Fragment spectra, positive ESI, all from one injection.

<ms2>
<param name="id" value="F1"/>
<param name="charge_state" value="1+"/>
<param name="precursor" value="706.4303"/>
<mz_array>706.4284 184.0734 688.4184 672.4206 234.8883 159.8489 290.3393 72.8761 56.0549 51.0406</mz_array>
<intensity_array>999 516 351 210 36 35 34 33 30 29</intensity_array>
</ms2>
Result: Formula C46H56FNO4 ([M+H]+), rings plus double bonds: 19. No structure assigned. Retention time: 1701 s.
Peak formulas, by exact mass: 706.4284 C46H57FNO4+ (precursor); 688.4184 C46H55FNO3+ (loss of H2O)

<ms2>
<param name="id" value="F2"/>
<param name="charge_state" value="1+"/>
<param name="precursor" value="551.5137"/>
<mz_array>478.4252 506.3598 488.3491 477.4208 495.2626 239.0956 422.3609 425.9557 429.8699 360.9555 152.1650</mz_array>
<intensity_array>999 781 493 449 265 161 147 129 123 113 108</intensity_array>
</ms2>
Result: Not annotated. Retention time: 1362 s.

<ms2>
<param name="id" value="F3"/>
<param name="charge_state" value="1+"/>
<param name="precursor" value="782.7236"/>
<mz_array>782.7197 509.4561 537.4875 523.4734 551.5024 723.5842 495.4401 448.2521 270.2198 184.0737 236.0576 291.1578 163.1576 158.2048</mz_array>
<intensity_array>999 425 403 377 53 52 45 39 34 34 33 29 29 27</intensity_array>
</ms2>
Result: Lipid: TG 45:0 (C48H92O6, [M+NH4]+). Retention time: 1362 s.
Peak formulas, by exact mass: 782.7197 C48H96NO6+ (precursor); 551.5024 C35H67O4+; 537.4875 C34H65O4+; 523.4734 C33H63O4+; 509.4561 C32H61O4+; 495.4401 C31H59O4+

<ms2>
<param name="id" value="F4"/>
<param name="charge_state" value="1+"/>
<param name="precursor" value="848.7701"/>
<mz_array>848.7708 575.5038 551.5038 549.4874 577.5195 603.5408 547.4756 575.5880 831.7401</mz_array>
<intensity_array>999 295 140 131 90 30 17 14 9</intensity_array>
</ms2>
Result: triacylglycerol; TG 50:2; C53H98O6; [M+NH4]+. Sum composition; the individual chains are not resolved. Retention time: 1377 s.
Peak formulas, by exact mass: 848.7708 C53H102NO6+ (precursor); 577.5195 C37H69O4+; 575.5038 C37H67O4+; 551.5038 C35H67O4+; 549.4874 C35H65O4+

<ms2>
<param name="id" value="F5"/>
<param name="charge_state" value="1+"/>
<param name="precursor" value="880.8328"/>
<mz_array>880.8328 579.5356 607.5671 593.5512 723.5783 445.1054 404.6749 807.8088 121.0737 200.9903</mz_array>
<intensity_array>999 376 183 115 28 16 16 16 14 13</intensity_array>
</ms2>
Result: Lipid: TG 52:0 (C55H106O6, [M+NH4]+). Retention time: 1443 s.
Peak formulas, by exact mass: 880.8328 C55H110NO6+ (precursor); 607.5671 C39H75O4+; 593.5512 C38H73O4+; 579.5356 C37H71O4+

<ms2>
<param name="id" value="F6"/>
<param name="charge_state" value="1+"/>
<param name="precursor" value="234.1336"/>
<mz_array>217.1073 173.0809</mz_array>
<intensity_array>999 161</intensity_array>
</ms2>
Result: The ion is C10H20NO5+. Retention time: 1361 s.
Peak formulas, by exact mass: 217.1073 C10H17O5+ (loss of NH3); 173.0809 C8H13O4+ (loss of C2H7NO)

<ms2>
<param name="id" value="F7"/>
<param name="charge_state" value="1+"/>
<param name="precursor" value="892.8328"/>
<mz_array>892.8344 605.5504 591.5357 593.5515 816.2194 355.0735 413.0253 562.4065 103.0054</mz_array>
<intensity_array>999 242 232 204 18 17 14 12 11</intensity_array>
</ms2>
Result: triacylglycerol; TG 53:1; C56H106O6; [M+NH4]+. Only the total of carbons and double bonds is known. Retention time: 1427 s.
Peak formulas, by exact mass: 892.8344 C56H110NO6+ (precursor); 605.5504 C39H73O4+; 593.5515 C38H73O4+; 591.5357 C38H71O4+

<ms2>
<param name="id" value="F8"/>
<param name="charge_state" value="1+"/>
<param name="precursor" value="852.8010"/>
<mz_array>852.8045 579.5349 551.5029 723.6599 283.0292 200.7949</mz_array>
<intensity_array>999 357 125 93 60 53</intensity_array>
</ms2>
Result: Level 3: TG 50:0 | C53H102O6 | [M+NH4]+. Sum composition; the individual chains are not resolved. Retention time: 1426 s.
Peak formulas, by exact mass: 852.8045 C53H106NO6+ (precursor); 579.5349 C37H71O4+; 551.5029 C35H67O4+

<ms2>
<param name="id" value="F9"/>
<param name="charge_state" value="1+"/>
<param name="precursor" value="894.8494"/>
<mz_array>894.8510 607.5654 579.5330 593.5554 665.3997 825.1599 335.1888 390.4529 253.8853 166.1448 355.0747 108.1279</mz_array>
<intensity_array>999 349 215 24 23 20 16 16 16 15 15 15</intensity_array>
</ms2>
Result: Level 3: TG 53:0 | C56H108O6 | [M+NH4]+. Only the total of carbons and double bonds is known. Retention time: 1456 s.
Peak formulas, by exact mass: 894.8510 C56H112NO6+ (precursor); 607.5654 C39H75O4+; 579.5330 C37H71O4+

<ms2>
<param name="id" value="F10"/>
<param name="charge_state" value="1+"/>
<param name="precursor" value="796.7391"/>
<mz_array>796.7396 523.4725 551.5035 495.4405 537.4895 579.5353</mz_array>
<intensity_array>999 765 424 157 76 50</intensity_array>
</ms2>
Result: triacylglycerol; TG 46:0; C49H94O6; [M+NH4]+. Sum composition; the individual chains are not resolved. Retention time: 1374 s.
Peak formulas, by exact mass: 796.7396 C49H98NO6+ (precursor); 579.5353 C37H71O4+; 551.5035 C35H67O4+; 537.4895 C34H65O4+; 523.4725 C33H63O4+; 495.4405 C31H59O4+

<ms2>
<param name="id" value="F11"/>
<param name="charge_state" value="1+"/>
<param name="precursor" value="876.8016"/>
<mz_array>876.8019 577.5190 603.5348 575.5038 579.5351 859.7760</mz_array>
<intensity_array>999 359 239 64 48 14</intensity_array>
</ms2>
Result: [M+NH4]+ of TG 52:2, C55H102O6 (rule-based lipid annotation). Only the total of carbons and double bonds is known. Retention time: 1398 s.
Peak formulas, by exact mass: 876.8019 C55H106NO6+ (precursor); 859.7760 C55H103O6+ (loss of NH3); 603.5348 C39H71O4+; 579.5351 C37H71O4+; 577.5190 C37H69O4+; 575.5038 C37H67O4+

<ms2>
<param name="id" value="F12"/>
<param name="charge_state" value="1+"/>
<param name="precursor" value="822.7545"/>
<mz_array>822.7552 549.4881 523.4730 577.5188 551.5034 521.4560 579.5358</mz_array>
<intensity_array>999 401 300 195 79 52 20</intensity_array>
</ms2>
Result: [M+NH4]+ of TG 48:1, C51H96O6 (rule-based lipid annotation). Retention time: 1373 s.
Peak formulas, by exact mass: 822.7552 C51H100NO6+ (precursor); 579.5358 C37H71O4+; 577.5188 C37H69O4+; 551.5034 C35H67O4+; 549.4881 C35H65O4+; 523.4730 C33H63O4+; 521.4560 C33H61O4+

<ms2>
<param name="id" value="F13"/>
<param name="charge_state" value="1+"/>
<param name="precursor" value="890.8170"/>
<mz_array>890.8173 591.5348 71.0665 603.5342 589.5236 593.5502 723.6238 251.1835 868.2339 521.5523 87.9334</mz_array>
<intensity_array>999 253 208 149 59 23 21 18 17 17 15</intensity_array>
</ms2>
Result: triacylglycerol; TG 53:2; C56H104O6; [M+NH4]+. Retention time: 1411 s.
Peak formulas, by exact mass: 890.8173 C56H108NO6+ (precursor); 603.5342 C39H71O4+; 593.5502 C38H73O4+; 591.5348 C38H71O4+

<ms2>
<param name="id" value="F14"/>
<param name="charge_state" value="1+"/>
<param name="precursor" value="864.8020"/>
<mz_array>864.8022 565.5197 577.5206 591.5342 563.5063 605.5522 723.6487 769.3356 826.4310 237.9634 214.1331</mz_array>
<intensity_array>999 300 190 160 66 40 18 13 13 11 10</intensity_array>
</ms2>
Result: triacylglycerol; TG 51:1; C54H102O6; [M+NH4]+. Sum composition; the individual chains are not resolved. Retention time: 1404 s.
Peak formulas, by exact mass: 864.8022 C54H106NO6+ (precursor); 723.6487 C45H87O6+; 605.5522 C39H73O4+; 591.5342 C38H71O4+; 577.5206 C37H69O4+; 565.5197 C36H69O4+; 563.5063 C36H67O4+

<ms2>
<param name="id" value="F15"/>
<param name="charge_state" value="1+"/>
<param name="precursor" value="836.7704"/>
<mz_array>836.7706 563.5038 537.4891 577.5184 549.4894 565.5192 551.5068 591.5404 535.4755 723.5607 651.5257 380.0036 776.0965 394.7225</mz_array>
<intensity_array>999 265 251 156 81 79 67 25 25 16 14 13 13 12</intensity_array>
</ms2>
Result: Level 3: TG 49:1 | C52H98O6 | [M+NH4]+. Retention time: 1386 s.
Peak formulas, by exact mass: 836.7706 C52H102NO6+ (precursor); 577.5184 C37H69O4+; 565.5192 C36H69O4+; 563.5038 C36H67O4+; 549.4894 C35H65O4+; 537.4891 C34H65O4+

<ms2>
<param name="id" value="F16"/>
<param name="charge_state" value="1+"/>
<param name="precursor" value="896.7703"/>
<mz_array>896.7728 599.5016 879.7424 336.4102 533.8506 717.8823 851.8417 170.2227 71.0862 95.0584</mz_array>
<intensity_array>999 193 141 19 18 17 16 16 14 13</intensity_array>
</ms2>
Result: Level 3: TG 54:6 | C57H98O6 | [M+NH4]+. Retention time: 1338 s.
Peak formulas, by exact mass: 896.7728 C57H102NO6+ (precursor); 879.7424 C57H99O6+ (loss of NH3); 599.5016 C39H67O4+; 71.0862 C5H11+

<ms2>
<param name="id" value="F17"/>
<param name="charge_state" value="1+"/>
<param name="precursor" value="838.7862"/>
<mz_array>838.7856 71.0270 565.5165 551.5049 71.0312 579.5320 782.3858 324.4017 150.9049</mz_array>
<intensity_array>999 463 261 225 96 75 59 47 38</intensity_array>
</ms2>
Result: Level 3: TG 49:0 | C52H100O6 | [M+NH4]+. Retention time: 1398 s.
Peak formulas, by exact mass: 838.7856 C52H104NO6+ (precursor); 551.5049 C35H67O4+

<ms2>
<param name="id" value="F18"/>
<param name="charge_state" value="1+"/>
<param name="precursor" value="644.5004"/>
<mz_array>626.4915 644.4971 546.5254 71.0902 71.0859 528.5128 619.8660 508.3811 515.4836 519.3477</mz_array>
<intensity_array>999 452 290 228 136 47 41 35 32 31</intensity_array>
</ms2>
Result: No annotation. Retention time: 1501 s.

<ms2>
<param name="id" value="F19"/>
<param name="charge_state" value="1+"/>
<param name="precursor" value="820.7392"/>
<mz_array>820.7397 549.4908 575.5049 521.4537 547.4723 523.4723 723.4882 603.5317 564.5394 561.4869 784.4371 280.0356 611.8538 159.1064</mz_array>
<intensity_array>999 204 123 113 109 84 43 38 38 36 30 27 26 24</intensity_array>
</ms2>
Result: [M+NH4]+ of TG 48:2, C51H94O6 (rule-based lipid annotation). Retention time: 1353 s.
Peak formulas, by exact mass: 820.7397 C51H98NO6+ (precursor); 575.5049 C37H67O4+; 561.4869 C36H65O4+; 549.4908 C35H65O4+; 547.4723 C35H63O4+; 523.4723 C33H63O4+

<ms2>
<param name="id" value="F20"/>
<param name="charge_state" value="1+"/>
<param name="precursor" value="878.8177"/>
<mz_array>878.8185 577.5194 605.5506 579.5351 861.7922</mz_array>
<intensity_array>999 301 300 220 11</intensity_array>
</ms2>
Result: triacylglycerol; TG 52:1; C55H104O6; [M+NH4]+. Retention time: 1421 s.
Peak formulas, by exact mass: 878.8185 C55H108NO6+ (precursor); 605.5506 C39H73O4+; 579.5351 C37H71O4+; 577.5194 C37H69O4+

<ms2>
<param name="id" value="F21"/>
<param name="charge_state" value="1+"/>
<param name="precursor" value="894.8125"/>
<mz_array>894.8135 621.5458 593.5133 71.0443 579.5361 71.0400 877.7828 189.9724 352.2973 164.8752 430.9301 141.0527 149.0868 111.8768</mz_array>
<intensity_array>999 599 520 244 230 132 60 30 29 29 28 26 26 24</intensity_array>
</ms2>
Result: C55H108NO7+; most likely C55H104O7 as [M+NH4]+. No structure assigned. Likely class: Glycerolipids. Retention time: 1335 s.
Peak formulas, by exact mass: 894.8135 C55H108NO7+ (precursor); 877.7828 C55H105O7+ (loss of NH3); 621.5458 C39H73O5+; 593.5133 C37H69O5+; 579.5361 C37H71O4+

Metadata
Acquired on: Q Exactive
Material: lipid standard mix
Run type: standard
Study: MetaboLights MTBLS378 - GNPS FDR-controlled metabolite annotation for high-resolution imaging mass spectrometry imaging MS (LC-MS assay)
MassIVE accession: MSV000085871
